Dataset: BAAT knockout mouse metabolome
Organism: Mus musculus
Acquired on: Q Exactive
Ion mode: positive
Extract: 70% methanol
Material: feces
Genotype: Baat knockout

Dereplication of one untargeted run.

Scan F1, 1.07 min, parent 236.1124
126.0549,1.000 "C6H8NO2+"|84.0443,0.689 "C4H6NO+"|144.0654,0.502 "C6H10NO3+"|138.0549,0.459 "C7H8NO2+"|204.0865,0.327 "C8H14NO5+"|186.0759,0.311 "C8H12NO4+"|98.0601,0.265|96.0442,0.215 "C5H6NO+"|
60.0446,0.202|168.0656,0.145 "C8H10NO3+"|97.0282,0.111|109.0283,0.066|127.0390,0.056|80.0493,0.049
Annotation?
Level 3: C9H17NO6 | [M+H]+ | Methyl 2-acetamido-2-deoxy-beta-D-glucopyranoside or isomer | COC1OC(CO)C(O)C(O)C1NC(C)=O. Belongs to Organooxygen compounds.

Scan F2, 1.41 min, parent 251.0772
137.0457,1.000 "C5H5N4O+"|136.0617,0.330|67.0179,0.023|57.0337,0.012
Identity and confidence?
Likely formula C10H10N4O4 ([M+H]+, ion C10H11N4O4+).

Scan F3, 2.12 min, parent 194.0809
136.0756,1.000 "C8H10NO+"|137.0596,0.537 "C8H9O2+"|119.0490,0.282 "C8H7O+"|179.0699,0.250|89.0595,0.196 "C4H9O2+"|147.0440,0.094 "C9H7O2+"|133.0853,0.045|96.0442,0.040|
167.9717,0.037|149.9614,0.035|73.0283,0.029|172.9777,0.029|140.9510,0.029|67.9346,0.027
Identity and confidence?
The ion is C10H12NO3+.

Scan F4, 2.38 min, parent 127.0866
84.0807,1.000 "C5H10N+"|127.0864,0.608 "precursor"|81.0697,0.192|109.0285,0.106|56.0497,0.094 "C3H6N+"|82.0649,0.063 "C5H8N+"|67.0543,0.062 "C5H7+"|57.0700,0.051|
109.0478,0.045|57.0337,0.040|81.0332,0.037|53.0388,0.037|55.0545,0.034 "C4H7+"|72.0443,0.034 "C3H6NO+"
What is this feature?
Level 3: related to the [M+H]+ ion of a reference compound, C=CC(=O)NC(=O)C1CCCCN1, with -C3H4O (-56.0262 Da). Likely C6H10N2O, observed as [M+H]+. The link is tentative.

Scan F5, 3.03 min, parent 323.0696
132.0113,1.000 "C4H6NO2S+"|188.0164,0.578 "C10H6NOS+"|86.0058,0.488 "C3H4NS+"|323.0697,0.397 "precursor"|192.0654,0.337 "C10H10NO3+"|164.0704,0.217 "C9H10NO2+"|160.0212,0.184 "C9H6NS+"|146.0600,0.176 "C9H8NO+"|
190.0733,0.128 "C10H10N2O2+•"|132.0445,0.108 "C8H6NO+"|146.0269,0.103 "C5H8NO2S+"|100.0214,0.096 "C4H6NS+"|206.0274,0.083 "C10H8NO2S+"|174.0556,0.079 "C10H8NO2+"
Which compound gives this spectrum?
The ion is C14H15N2O5S+. Class: Carboxylic acids and derivatives.

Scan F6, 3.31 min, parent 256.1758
89.0596,1.000 "C4H9O2+ (piece *CCOCCO)"|239.1486,0.888 "C10H23O6+"|133.0857,0.492 "C6H13O3+ (piece *CCOCCOCCO)"|177.1123,0.074 "C8H17O4+ (piece *CCOCCOCCOCCO)"|86.0963,0.044|76.9489,0.037|62.9246,0.036
What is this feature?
Best structure, with high confidence: pentaethylene glycol, OCCOCCOCCOCCOCCO (C10H22O6, [M+NH4]+).
Candidates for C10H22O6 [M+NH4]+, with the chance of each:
pentaethylene glycol, OCCOCCOCCOCCOCCO: 0.91
something else: 0.09

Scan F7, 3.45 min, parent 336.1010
148.0755,1.000 "C9H10NO+"|189.0329,0.894|190.0320,0.772 "C10H8NOS+"|143.0273,0.531 "C5H7N2OS+"|336.1009,0.411 "precursor"|86.0058,0.408 "C3H4NS+"|174.0786,0.383 "C10H10N2O+•"|146.0599,0.250 "C9H8NO+"|
100.0215,0.237 "C4H6NS+"|203.0481,0.220 "C7H11N2O3S+"|134.0600,0.182 "C8H8NO+"|70.0651,0.140 "C4H8N+"|86.0964,0.127 "C5H12N+"|116.0164,0.105 "C4H6NOS+"
Best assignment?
Likely formula C15H17N3O4S ([M+H]+, ion C15H18N3O4S+). Class: Carboxylic acids and derivatives.
Candidates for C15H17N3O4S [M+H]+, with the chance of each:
O=C(O)CNC(=O)C1CSC(Cc2c[nH]c3ccc(O)cc23)N1 (in silico): 0.23
something else: 0.77

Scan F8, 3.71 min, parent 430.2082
70.0651,1.000 "C4H8N+"|86.0963,0.438 "C5H12N+"|155.0813,0.338 "C7H11N2O2+"|430.2093,0.303 "precursor"|147.0762,0.254 "C5H11N2O3+"|226.1184,0.251 "C10H16N3O3+"|188.0702,0.183 "C11H10NO2+"|127.0865,0.153 "C6H11N2O+"|
130.0496,0.150 "C5H8NO3+"|276.1335,0.103 "C14H18N3O3+"|260.1599,0.086 "C11H22N3O4+"|84.0443,0.083 "C4H6NO+"|84.0806,0.075 "C5H10N+"|146.0598,0.072 "C9H8NO+"
Which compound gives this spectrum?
Likely formula C21H27N5O5 ([M+H]+, ion C21H28N5O5+). Class: Polypeptides.
Candidates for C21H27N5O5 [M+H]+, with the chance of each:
CC(NC(=O)CNC(=O)C1CCCN1)C(=O)NC(Cc1c[nH]c2ccccc12)C(=O)O (in silico): 0.14
CC(NC(=O)C1CCCN1C(=O)CN)C(=O)NC(Cc1c[nH]c2ccccc12)C(=O)O (in silico): 0.06
something else: 0.80

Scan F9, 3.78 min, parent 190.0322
137.0054,1.000 "C7H5OS+"|54.0340,0.708 "C3H4N+"|109.0105,0.531 "C6H5S+"|190.0322,0.489 "precursor"|162.0372,0.329 "C9H8NS+"|86.0963,0.254|173.0627,0.195|135.9974,0.189 "C7H4OS+•"|
58.9951,0.171 "C2H3S+"|67.0543,0.119|144.0841,0.102|135.0261,0.093 "C8H7S+"|86.9897,0.091 "C3H3OS+"|172.0213,0.085 "C10H6NS+"
Best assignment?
The ion is C10H8NOS+.

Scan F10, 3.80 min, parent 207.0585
190.0319,1.000 "C10H8NOS+"|137.0055,0.475 "C7H5OS+"|54.0341,0.231 "C3H4N+"|162.0371,0.179 "C9H8NS+"|109.0104,0.135 "C6H5S+"|149.0600,0.056|135.9978,0.054|172.0219,0.047 "C10H6NS+"|
135.0264,0.046 "C8H7S+"|104.0533,0.038|130.0650,0.026|120.0809,0.024|147.0809,0.024|163.0216,0.023
What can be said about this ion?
The ion is C10H11N2OS+.

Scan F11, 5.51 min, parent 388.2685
335.2211,1.000 "C20H31O4+"|71.0855,0.891 "C5H11+"|99.0804,0.628 "C6H11O+"|117.0700,0.477 "C9H9+"|81.0698,0.471 "C6H9+"|93.0699,0.419 "C7H9+"|105.0699,0.416 "C8H9+"|317.2102,0.405 "C20H29O3+"|
67.0542,0.368 "C5H7+"|157.1009,0.364 "C12H13+"|119.0854,0.363 "C9H11+"|79.0540,0.299 "C6H7+"|131.0854,0.293 "C10H11+"|201.1275,0.285 "C14H17O+"
What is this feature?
Likely formula C20H34O6 ([M+NH4]+, ion C20H38NO6+). Class: Fatty Acyls.
Candidates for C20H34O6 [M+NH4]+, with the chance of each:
CCCCCC(=O)CCC1OC(O)CC(O)C1CC=CCCCC(=O)O: 0.15
CCCCCC1OC(C(O)C=CC(O)CC=CCCCC(=O)O)CC1O: 0.05
CCCCCC(O)C1CC(O)C(C=CC(O)CC=CCCCC(=O)O)O1: 0.04
something else: 0.76

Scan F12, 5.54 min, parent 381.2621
83.0854,1.000 "C6H11+"|55.0545,0.411 "C4H7+"|69.0698,0.326 "C5H9+"|175.0964,0.315 "C8H15O4+"|345.2413,0.304 "C22H33O3+"|111.0804,0.277 "C7H11O+"|209.1169,0.261 "C12H17O3+"|93.0697,0.171 "C7H9+"|
119.0855,0.121 "C9H11+"|95.0490,0.116 "C6H7O+"|363.2523,0.109 "C22H35O4+"|117.0697,0.104 "C9H9+"|79.0541,0.101 "C6H7+"|327.2328,0.098 "C22H31O2+"
Annotation?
The ion is C22H37O5+. Class: Fatty Acyls.

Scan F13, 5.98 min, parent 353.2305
317.2107,1.000 "C20H29O3+"|353.2290,0.884 "precursor"|299.2000,0.438 "C20H27O2+"|185.0959,0.400 "C13H13O+"|71.0855,0.342 "C5H11+"|335.2214,0.233 "C20H31O4+"|99.0805,0.218 "C6H11O+"|131.0853,0.195 "C10H11+"|
203.1063,0.166|143.0855,0.163 "C11H11+"|281.1904,0.163 "C20H25O+"|81.0696,0.157|157.1010,0.151 "C12H13+"|93.0697,0.141 "C7H9+"
Which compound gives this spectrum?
[M+H]+ of C20H32O5. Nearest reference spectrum 13,14-dihydro-15-keto Prostaglandin D2, CCCCCC(=O)CCC1C(=O)CC(O)C1CC=CCCCC(=O)O; the fit is partial, so an isomer is as likely. Belongs to Fatty Acyls.

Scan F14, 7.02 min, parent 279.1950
71.0855,1.000 "C5H11+"|163.1115,0.725 "C11H15O+"|99.0803,0.697 "C6H11O+"|151.1118,0.496 "C10H15O+"|177.1272,0.438 "C12H17O+"|81.0697,0.433 "C6H9+"|79.0541,0.425 "C6H7+"|67.0543,0.381 "C5H7+"|
95.0854,0.312 "C7H11+"|149.0234,0.282|145.1011,0.238 "C11H13+"|147.0804,0.234 "C10H11O+"|93.0698,0.224 "C7H9+"|121.0651,0.196 "C8H9O+"
What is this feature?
The ion is C17H27O3+.

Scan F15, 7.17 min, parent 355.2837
81.0698,1.000 "C6H9+"|67.0543,0.805 "C5H7+"|95.0854,0.798 "C7H11+"|69.0698,0.743 "C5H9+"|55.0545,0.688 "C4H7+"|355.2838,0.646 "precursor"|263.2366,0.610 "C18H31O+"|337.2727,0.536 "C21H37O3+"|
83.0853,0.504 "C6H11+"|109.1012,0.388 "C8H13+"|245.2259,0.346 "C18H29+"|93.0698,0.305 "C7H9+"|79.0542,0.292 "C6H7+"|57.0337,0.283 "C3H5O+"
What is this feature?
Likely formula C21H38O4 ([M+H]+, ion C21H39O4+). Class: Fatty Acyls.

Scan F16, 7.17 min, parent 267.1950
203.1794,1.000 "C15H23+"|133.1011,0.791 "C10H13+"|69.0699,0.657 "C5H9+"|119.0854,0.559 "C9H11+"|79.0541,0.270 "C6H7+"|147.1169,0.269 "C11H15+"|105.0698,0.241 "C8H9+"|67.0543,0.225 "C5H7+"|
81.0698,0.219 "C6H9+"|93.0699,0.180 "C7H9+"|249.1847,0.171 "C16H25O2+"|55.0545,0.158 "C4H7+"|231.1734,0.153 "C16H23O+"|165.0912,0.153 "C10H13O2+"
What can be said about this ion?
The ion is C16H27O3+.

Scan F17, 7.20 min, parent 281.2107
133.0647,1.000 "C9H9O+"|71.0855,0.402 "C5H11+"|99.0804,0.394 "C6H11O+"|105.0699,0.192 "C8H9+"|79.0541,0.124 "C6H7+"|263.1997,0.115 "C17H27O2+"|67.0543,0.085 "C5H7+"|131.0853,0.079 "C10H11+"|
165.1271,0.078 "C11H17O+"|81.0699,0.077 "C6H9+"|149.0962,0.076 "C10H13O+"|147.1164,0.076 "C11H15+"|107.0854,0.075 "C8H11+"|93.0697,0.068 "C7H9+"
Best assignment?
The ion is C17H29O3+.

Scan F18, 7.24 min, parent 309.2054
165.0910,1.000 "C10H13O2+"|291.1951,0.724 "C18H27O3+"|55.0545,0.146 "C4H7+"|171.1015,0.142 "C9H15O3+"|67.0543,0.139 "C5H7+"|107.0856,0.114 "C8H11+"|79.0541,0.111 "C6H7+"|93.0697,0.108 "C7H9+"|
81.0699,0.098 "C6H9+"|109.1014,0.081 "C8H13+"|109.0284,0.074|245.1893,0.068 "C17H25O+"|151.1116,0.061 "C10H15O+"|207.1377,0.058
What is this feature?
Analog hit: FA 18:4;O | [M+H]+ | delta +15.9949 | +O. Ion C18H29O4+, neutral C18H28O4. Treat the relationship as a lead only.

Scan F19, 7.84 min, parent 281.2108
203.1792,1.000 "C15H23+"|119.0854,0.879 "C9H11+"|133.1010,0.822 "C10H13+"|69.0698,0.391 "C5H9+"|79.0541,0.352 "C6H7+"|105.0697,0.348 "C8H9+"|165.0910,0.337 "C10H13O2+"|81.0698,0.298 "C6H9+"|
93.0699,0.294 "C7H9+"|67.0543,0.279 "C5H7+"|147.1166,0.258 "C11H15+"|249.1840,0.228 "C16H25O2+"|231.1738,0.186 "C16H23O+"|137.0962,0.175 "C9H13O+"
Identity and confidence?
The ion is C17H29O3+.

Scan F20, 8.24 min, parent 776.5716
89.0596,1.000 "C4H9O2+"|133.0858,0.439 "C6H13O3+"|57.0701,0.407 "C4H9+"|71.0854,0.254 "C5H11+"|177.1121,0.230 "C8H17O4+"|85.1011,0.204 "C6H13+"|87.0440,0.168 "C4H7O2+"|73.0647,0.108 "C4H9O+"|
117.0907,0.080 "C6H13O2+"|759.5416,0.078|686.3422,0.069|301.2735,0.062 "C18H37O3+"|129.9212,0.062|232.2735,0.061
Annotation?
Likely formula C38H78O14 ([M+NH4]+, ion C38H82NO14+). Class: Organooxygen compounds.
Candidates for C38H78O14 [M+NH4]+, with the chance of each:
CCCCCCCCCCCCOCCOCCOCCOCCOCCOCCOCCOCCOCCOCCOCCOCCOCCO: 0.47
something else: 0.53

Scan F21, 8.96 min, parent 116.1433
116.1433,1.000 "precursor"|74.0963,0.406 "C4H12N+"|70.0652,0.160|98.0963,0.116|98.0711,0.056|57.0700,0.042 "C4H9+"|72.0806,0.038 "C4H10N+"|58.0652,0.031 "C3H8N+"|
72.0556,0.031|74.0600,0.027|81.0697,0.022|71.0854,0.018 "C5H11+"|75.0997,0.016|59.0605,0.014
Annotation?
Likely formula C7H17N ([M+H]+, ion C7H18N+). Class: Organonitrogen compounds.
Candidates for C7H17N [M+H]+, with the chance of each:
N,N-diethylpropan-2-amine, CCN(CC)C(C)C: 0.10
CCCN(CC)CC: 0.06
something else: 0.84

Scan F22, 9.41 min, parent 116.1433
116.1433,1.000 "precursor"|74.0963,0.369 "C4H12N+"|98.0962,0.071|72.0808,0.056 "C4H10N+"|98.0709,0.039|70.0652,0.036|57.0701,0.033 "C4H9+"|58.0653,0.029 "C3H8N+"|
75.0998,0.019|72.0555,0.019|79.9907,0.016|64.9461,0.015|61.0803,0.013|65.9904,0.013
Which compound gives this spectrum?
Likely formula C7H17N ([M+H]+, ion C7H18N+). Class: Organonitrogen compounds.
Candidates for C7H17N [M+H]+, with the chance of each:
N,N-diethylpropan-2-amine, CCN(CC)C(C)C: 0.10
CCCN(CC)CC: 0.06
something else: 0.84
